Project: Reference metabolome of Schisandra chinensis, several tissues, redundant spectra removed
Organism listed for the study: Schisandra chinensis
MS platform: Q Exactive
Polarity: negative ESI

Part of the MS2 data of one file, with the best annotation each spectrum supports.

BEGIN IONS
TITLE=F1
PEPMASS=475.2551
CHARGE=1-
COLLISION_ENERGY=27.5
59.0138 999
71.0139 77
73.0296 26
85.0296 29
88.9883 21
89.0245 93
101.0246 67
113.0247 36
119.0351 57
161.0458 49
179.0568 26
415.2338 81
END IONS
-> The ion is C23H39O10-. Estimated probability 0.99.
Fragment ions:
  59.0138: C2H3O2-
  71.0139: C3H3O2-
  89.0245: C3H5O3-
  101.0246: C4H5O3-
  119.0351: C4H7O4-
  161.0458: C6H9O5-
  415.2338: C21H35O8- (C2H4O2 lost)

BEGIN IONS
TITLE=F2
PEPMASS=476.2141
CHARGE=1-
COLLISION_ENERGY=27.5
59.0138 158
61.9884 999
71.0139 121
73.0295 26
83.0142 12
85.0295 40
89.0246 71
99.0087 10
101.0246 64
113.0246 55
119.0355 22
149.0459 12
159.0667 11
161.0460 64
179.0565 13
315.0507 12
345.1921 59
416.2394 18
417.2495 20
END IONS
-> Precursor ion composition C21H34NO11-; no structure assigned.
Fragment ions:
  59.0138: C2H3O2-
  71.0139: C3H3O2-
  85.0295: C4H5O2-
  89.0246: C3H5O3-
  101.0246: C4H5O3-
  113.0246: C5H5O3-
  161.0460: C6H9O5-
  345.1921: C17H29O7-

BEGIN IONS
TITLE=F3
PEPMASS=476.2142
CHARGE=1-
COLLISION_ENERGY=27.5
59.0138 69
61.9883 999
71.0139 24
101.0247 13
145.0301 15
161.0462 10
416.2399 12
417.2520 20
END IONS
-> The ion is best explained as C21H34NO11-.
Fragment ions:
  59.0138: C2H3O2-

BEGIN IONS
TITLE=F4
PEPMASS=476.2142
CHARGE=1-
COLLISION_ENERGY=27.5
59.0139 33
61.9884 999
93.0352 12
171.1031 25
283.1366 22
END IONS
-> Precursor ion composition C21H34NO11-; no structure assigned.

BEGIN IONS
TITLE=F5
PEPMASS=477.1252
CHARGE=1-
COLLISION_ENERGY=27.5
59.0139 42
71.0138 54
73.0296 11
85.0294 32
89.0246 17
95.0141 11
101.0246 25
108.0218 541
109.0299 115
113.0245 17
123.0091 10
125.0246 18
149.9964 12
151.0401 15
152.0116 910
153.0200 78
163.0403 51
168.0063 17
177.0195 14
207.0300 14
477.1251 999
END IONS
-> The ion is C19H25O14-. Likely class: Organooxygen compounds. Estimated probability 1.00.
Fragment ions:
  59.0139: C2H3O2-
  71.0138: C3H3O2-
  108.0218: C6H4O2-•
  109.0299: C6H5O2-
  152.0116: C7H4O4-•
  153.0200: C7H5O4-
  163.0403: C9H7O3-
  477.1251: C19H25O14- precursor

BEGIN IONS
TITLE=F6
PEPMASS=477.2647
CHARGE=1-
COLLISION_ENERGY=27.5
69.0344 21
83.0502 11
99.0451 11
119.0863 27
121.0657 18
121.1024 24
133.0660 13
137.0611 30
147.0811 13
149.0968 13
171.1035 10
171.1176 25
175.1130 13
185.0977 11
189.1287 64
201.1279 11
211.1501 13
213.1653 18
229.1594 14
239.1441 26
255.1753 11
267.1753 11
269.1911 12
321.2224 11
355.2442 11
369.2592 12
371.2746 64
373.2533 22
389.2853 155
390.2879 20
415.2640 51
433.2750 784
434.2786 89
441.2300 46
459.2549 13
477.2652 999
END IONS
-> The ion is C30H37O5-. Estimated probability 1.00.
Fragment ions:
  189.1287: C13H17O-
  371.2746: C28H35-
  389.2853: C28H37O- (C2O4 lost)
  415.2640: C29H35O2- (CH2O3 lost)
  433.2750: C29H37O3- (CO2 lost)
  477.2652: C30H37O5- precursor

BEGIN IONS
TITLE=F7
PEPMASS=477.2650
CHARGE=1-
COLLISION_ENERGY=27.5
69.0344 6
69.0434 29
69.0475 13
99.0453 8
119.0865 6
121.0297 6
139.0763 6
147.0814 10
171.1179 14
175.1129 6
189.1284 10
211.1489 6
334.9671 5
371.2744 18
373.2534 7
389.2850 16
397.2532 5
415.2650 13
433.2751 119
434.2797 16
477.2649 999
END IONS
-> The ion is C30H37O5-. Estimated probability 1.00.
Fragment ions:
  69.0344: C4H5O-
  99.0453: C5H7O2-
  119.0865: C9H11-
  121.0297: C7H5O2-
  139.0763: C8H11O2-
  147.0814: C10H11O-
  171.1179: C13H15-
  175.1129: C12H15O-
  189.1284: C13H17O-
  211.1489: C16H19-
  371.2744: C28H35-
  373.2534: C27H33O-
  389.2850: C28H37O- (C2O4 lost)
  397.2532: C29H33O- (CH4O4 lost)
  415.2650: C29H35O2- (CH2O3 lost)
  433.2751: C29H37O3- (CO2 lost)
  477.2649: C30H37O5- precursor

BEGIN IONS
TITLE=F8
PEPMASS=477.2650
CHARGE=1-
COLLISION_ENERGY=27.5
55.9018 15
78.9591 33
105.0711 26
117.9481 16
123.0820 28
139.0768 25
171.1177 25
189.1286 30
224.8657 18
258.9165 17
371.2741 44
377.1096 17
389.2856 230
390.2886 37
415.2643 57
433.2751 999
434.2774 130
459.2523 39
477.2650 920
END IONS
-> The ion is C30H37O5-. Estimated probability 1.00.
Fragment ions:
  371.2741: C28H35-
  389.2856: C28H37O- (C2O4 lost)
  415.2643: C29H35O2- (CH2O3 lost)
  433.2751: C29H37O3- (CO2 lost)
  477.2650: C30H37O5- precursor

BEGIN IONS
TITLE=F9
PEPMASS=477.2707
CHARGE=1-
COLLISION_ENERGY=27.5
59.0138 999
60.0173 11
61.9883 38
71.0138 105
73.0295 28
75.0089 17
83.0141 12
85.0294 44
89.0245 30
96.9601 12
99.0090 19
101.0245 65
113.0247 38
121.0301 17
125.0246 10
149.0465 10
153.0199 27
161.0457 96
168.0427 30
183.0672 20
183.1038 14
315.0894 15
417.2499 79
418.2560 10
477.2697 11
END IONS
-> The ion is C23H41O10-. Likely class: Prenol lipids. Estimated probability 0.99.
Fragment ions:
  59.0138: C2H3O2-
  71.0138: C3H3O2-
  85.0294: C4H5O2-
  101.0245: C4H5O3-
  161.0457: C6H9O5-
  417.2499: C21H37O8- (C2H4O2 lost)
  477.2697: C23H41O10- precursor

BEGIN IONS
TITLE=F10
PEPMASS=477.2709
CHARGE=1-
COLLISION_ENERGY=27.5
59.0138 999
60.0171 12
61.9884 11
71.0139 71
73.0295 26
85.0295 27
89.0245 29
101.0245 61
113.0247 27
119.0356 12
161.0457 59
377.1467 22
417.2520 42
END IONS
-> The ion is C23H41O10-. Likely class: Prenol lipids. Estimated probability 0.99.
Fragment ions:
  59.0138: C2H3O2-
  71.0139: C3H3O2-
  101.0245: C4H5O3-
  161.0457: C6H9O5-

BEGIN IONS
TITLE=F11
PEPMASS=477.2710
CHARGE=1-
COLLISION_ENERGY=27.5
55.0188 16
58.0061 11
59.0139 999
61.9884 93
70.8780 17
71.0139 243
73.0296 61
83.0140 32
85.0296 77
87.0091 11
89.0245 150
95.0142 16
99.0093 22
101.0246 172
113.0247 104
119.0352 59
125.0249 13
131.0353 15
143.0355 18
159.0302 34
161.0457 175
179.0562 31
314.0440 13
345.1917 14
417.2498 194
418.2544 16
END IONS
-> The ion is C23H41O10-. Likely class: Prenol lipids. Estimated probability 0.99.
Fragment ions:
  59.0139: C2H3O2-
  71.0139: C3H3O2-
  73.0296: C3H5O2-
  85.0296: C4H5O2-
  89.0245: C3H5O3-
  101.0246: C4H5O3-
  113.0247: C5H5O3-
  119.0352: C4H7O4-
  161.0457: C6H9O5-
  417.2498: C21H37O8- (C2H4O2 lost)

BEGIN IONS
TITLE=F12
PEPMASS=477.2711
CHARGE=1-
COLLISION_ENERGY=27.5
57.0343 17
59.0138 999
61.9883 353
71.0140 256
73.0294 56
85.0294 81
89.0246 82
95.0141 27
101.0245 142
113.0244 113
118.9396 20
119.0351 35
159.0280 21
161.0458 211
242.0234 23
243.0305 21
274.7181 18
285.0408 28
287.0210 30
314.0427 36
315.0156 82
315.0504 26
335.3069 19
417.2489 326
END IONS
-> The ion is C23H41O10-. Estimated probability 0.99.
Fragment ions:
  59.0138: C2H3O2-
  71.0140: C3H3O2-
  73.0294: C3H5O2-
  85.0294: C4H5O2-
  89.0246: C3H5O3-
  101.0245: C4H5O3-
  113.0244: C5H5O3-
  161.0458: C6H9O5-
  417.2489: C21H37O8- (C2H4O2 lost)

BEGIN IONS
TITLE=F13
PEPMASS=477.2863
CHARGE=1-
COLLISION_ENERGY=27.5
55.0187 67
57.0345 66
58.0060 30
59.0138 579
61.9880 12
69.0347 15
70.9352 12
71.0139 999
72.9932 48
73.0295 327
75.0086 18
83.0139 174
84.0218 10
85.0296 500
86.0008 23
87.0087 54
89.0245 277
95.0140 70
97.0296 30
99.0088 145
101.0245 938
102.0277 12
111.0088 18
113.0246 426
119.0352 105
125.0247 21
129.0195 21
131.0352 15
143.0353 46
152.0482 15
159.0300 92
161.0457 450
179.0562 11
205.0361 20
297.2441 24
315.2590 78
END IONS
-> C27H41O7- fits the precursor and fragments; [M-H]- of C27H42O7. Structure not assigned.
Fragment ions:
  55.0187: C3H3O-
  57.0345: C3H5O-
  59.0138: C2H3O2-
  71.0139: C3H3O2-
  72.9932: C2HO3-
  73.0295: C3H5O2-
  83.0139: C4H3O2-
  85.0296: C4H5O2-
  87.0087: C3H3O3-
  89.0245: C3H5O3-
  95.0140: C5H3O2-
  99.0088: C4H3O3-
  101.0245: C4H5O3-
  113.0246: C5H5O3-
  119.0352: C4H7O4-
  143.0353: C6H7O4-
  159.0300: C6H7O5-
  161.0457: C6H9O5-

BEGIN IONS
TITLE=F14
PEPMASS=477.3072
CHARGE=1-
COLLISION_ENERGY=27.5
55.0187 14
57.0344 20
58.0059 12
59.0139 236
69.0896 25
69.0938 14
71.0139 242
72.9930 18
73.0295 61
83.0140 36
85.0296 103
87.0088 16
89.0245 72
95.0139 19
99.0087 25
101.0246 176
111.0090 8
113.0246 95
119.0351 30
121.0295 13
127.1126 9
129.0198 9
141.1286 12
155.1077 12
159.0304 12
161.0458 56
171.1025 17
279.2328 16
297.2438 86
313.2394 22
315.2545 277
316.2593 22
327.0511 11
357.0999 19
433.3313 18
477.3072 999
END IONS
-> The ion is C24H45O9-. Estimated probability 1.00.
Fragment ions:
  55.0187: C3H3O-
  57.0344: C3H5O-
  59.0139: C2H3O2-
  71.0139: C3H3O2-
  72.9930: C2HO3-
  73.0295: C3H5O2-
  83.0140: C4H3O2-
  85.0296: C4H5O2-
  87.0088: C3H3O3-
  89.0245: C3H5O3-
  95.0139: C5H3O2-
  99.0087: C4H3O3-
  101.0246: C4H5O3-
  113.0246: C5H5O3-
  119.0351: C4H7O4-
  121.0295: C7H5O2-
  141.1286: C9H17O-
  155.1077: C9H15O2-
  159.0304: C6H7O5-
  161.0458: C6H9O5-
  171.1025: C9H15O3-
  279.2328: C18H31O2-
  297.2438: C18H33O3-
  313.2394: C18H33O4-
  315.2545: C18H35O4-
  477.3072: C24H45O9- precursor

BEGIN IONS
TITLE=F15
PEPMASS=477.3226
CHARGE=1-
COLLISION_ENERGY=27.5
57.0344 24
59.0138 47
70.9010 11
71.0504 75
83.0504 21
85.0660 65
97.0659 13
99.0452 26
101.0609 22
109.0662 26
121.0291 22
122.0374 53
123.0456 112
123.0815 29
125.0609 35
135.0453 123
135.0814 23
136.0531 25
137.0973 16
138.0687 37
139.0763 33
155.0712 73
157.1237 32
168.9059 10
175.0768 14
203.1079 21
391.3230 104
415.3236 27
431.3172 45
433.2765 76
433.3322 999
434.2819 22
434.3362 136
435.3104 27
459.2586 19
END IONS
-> Ion formula probably C28H45O6-. Estimated probability 0.77.
Fragment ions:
  59.0138: C2H3O2-
  71.0504: C4H7O-
  85.0660: C5H9O-
  123.0456: C7H7O2-
  135.0453: C8H7O2-
  155.0712: C8H11O3-
  391.3230: C25H43O3- (C3H2O3 lost)
  431.3172: C27H43O4- (CH2O2 lost)
  433.3322: C27H45O4- (CO2 lost)

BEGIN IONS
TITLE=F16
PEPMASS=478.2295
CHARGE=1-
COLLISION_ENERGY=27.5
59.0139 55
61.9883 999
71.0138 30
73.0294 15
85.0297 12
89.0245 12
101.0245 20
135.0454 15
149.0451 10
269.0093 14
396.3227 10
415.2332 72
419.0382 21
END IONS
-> Precursor ion composition C21H36NO11-; no structure assigned.
Fragment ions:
  59.0139: C2H3O2-

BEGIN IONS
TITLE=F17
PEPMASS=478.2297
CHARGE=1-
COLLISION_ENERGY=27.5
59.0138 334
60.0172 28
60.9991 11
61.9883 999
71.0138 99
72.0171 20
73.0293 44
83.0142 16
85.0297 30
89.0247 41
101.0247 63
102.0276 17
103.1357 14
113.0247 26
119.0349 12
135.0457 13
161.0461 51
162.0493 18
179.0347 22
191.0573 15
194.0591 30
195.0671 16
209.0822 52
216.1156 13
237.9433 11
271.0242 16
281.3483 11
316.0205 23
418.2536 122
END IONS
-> Precursor ion composition C21H36NO11-; no structure assigned.
Fragment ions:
  59.0138: C2H3O2-
  71.0138: C3H3O2-
  73.0293: C3H5O2-
  89.0247: C3H5O3-
  101.0247: C4H5O3-
  161.0461: C6H9O5-
  209.0822: C11H13O4-

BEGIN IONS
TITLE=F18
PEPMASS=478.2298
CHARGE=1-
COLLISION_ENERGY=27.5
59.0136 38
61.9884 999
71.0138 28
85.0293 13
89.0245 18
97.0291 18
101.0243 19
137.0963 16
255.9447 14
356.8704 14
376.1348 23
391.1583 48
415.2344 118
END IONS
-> Level 4: C21H36NO11-.
